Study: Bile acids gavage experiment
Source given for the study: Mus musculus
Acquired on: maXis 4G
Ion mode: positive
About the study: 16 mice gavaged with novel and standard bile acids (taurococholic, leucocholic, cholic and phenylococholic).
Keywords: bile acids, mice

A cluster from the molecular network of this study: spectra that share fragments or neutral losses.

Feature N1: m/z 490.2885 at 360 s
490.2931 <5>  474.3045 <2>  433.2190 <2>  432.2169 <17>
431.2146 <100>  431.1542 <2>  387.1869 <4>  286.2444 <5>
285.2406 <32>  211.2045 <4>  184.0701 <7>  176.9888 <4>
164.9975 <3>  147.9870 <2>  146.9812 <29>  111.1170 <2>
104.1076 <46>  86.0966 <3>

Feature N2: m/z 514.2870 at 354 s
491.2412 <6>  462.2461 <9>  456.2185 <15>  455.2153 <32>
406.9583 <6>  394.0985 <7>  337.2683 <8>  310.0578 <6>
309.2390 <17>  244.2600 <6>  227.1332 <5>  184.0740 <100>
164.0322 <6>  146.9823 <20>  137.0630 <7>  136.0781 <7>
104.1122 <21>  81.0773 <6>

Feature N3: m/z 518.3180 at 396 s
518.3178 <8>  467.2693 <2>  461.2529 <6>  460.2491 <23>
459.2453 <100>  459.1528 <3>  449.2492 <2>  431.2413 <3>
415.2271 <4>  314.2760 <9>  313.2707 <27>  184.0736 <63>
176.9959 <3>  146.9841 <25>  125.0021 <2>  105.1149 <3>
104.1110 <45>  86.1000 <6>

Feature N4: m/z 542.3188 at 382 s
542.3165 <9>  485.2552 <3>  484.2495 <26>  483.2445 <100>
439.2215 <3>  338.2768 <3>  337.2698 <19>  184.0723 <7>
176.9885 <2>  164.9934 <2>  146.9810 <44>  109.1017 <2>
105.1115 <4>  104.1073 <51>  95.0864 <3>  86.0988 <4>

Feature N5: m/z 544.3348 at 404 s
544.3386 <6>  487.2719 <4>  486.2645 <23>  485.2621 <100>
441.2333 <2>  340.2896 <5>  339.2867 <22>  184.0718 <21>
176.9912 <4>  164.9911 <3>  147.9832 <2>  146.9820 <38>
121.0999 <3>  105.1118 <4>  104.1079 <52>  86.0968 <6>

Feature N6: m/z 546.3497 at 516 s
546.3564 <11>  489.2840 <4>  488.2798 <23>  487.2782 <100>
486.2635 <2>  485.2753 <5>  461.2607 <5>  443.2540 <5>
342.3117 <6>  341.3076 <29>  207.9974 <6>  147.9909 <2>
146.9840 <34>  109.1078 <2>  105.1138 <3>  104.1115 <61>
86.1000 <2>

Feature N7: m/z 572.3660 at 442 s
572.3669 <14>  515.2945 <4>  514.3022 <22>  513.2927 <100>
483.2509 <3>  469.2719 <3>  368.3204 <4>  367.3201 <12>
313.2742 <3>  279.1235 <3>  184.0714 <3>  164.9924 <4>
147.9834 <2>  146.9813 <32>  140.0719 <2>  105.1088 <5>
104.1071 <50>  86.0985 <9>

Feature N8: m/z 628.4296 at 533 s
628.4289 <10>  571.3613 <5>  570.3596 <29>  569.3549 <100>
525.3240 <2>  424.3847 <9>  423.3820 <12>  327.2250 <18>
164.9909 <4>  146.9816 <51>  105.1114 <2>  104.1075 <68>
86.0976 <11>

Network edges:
N7 - N5: 28.0312 (+C2H4)
N5 - N4: 2.0159 (+H2)
N8 - N5: 84.0948 (+C6H12)
N5 - N1: 54.0463 (+C4H6)
N5 - N3: 26.0168 (+C2H2)
N6 - N5: 2.0150 (+H2)
N3 - N2: 4.0310 (+H4)

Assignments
N7: Main product ions: 513.2927 C25H47NaO7P+, 146.9813 C2H5NaO4P+, 104.1071 C5H14NO+. Likely formula C28H56NO7P ([M+Na]+, ion C28H56NNaO7P+). Confidence 0.97.
N5: The ion is C26H52NNaO7P+. Confidence 1.00.
N4: The ion is C26H50NNaO7P+. Likely class: Glycerophospholipids.
N8: Fragments: 569.3549 C29H55NaO7P+, 104.1075 C5H14NO+. [M+Na]+ of LPC 24:1, C32H64NO7P. Confidence 0.91.
N1: The ion is C22H46NNaO7P+.
N3: Fragments: 459.2453 C21H41NaO7P+, 146.9841 C4H4O4P+. The ion is C24H50NNaO7P+. Confidence 1.00.
N6: C26H54NO7P, seen as [M+Na]+: LPC 18:0. Branching and the place of the chain on the backbone are not determined.
N2: The ion is C24H46NNaO7P+. Another ion of the same compound would help confirm this.
